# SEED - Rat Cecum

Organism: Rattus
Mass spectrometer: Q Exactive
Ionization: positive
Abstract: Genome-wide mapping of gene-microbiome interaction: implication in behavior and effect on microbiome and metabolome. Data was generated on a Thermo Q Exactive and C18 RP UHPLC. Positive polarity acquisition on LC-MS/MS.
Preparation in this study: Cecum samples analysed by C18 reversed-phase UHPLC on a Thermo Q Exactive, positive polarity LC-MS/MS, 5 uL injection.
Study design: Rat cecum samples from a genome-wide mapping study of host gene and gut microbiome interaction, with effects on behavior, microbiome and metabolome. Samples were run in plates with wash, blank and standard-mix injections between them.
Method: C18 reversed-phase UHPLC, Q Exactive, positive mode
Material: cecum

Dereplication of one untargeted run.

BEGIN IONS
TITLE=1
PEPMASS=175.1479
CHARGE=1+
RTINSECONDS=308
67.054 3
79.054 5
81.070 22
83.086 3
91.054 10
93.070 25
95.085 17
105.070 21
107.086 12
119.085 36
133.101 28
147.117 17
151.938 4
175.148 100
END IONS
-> Ion formula C13H19+; adduct and structure open. Confidence 1.00.
Peaks: 175.148 precursor | 147.117 C11H15+ (C2H4 lost) | 133.101 C10H13+ (C3H6 lost) | 119.085 C9H11+ (C4H8 lost) | 107.086 C8H11+ (C5H8 lost) | 105.070 C8H9+ (C5H10 lost) | 95.085 C7H11+ (C6H8 lost) | 93.070 C7H9+ (C6H10 lost) | 91.054 C7H7+ (C6H12 lost) | 83.086 C6H11+ (C7H8 lost) | 81.070 C6H9+ (C7H10 lost) | 79.054 C6H7+ (C7H12 lost) | 67.054 C5H7+

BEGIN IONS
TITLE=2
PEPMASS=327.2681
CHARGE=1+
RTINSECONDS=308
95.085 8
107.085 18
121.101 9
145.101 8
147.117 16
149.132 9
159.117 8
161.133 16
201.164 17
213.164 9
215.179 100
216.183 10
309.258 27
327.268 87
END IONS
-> Ion formula C23H35O+; adduct and structure open. Class: Steroids and steroid derivatives. Confidence 1.00.
Peaks: 327.268 precursor | 309.258 C23H33+ (H2O lost) | 215.179 C16H23+ | 213.164 C16H21+ | 201.164 C15H21+ | 161.133 C12H17+ | 159.117 C12H15+ | 149.132 C11H17+ | 147.117 C11H15+ | 145.101 C11H13+ | 121.101 C9H13+ | 107.085 C8H11+ | 95.085 C7H11+

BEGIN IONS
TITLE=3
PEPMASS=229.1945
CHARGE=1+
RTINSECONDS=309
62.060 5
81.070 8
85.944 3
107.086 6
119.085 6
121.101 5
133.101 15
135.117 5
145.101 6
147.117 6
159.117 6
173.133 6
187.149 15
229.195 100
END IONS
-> Ion formula C17H25+; adduct and structure open. Confidence 0.99.
Peaks: 229.195 precursor | 187.149 C14H19+ (C3H6 lost) | 173.133 C13H17+ (C4H8 lost) | 159.117 C12H15+ (C5H10 lost) | 147.117 C11H15+ (C6H10 lost) | 145.101 C11H13+ (C6H12 lost) | 135.117 C10H15+ (C7H10 lost) | 133.101 C10H13+ (C7H12 lost) | 121.101 C9H13+ | 119.085 C9H11+ | 107.086 C8H11+ | 81.070 C6H9+
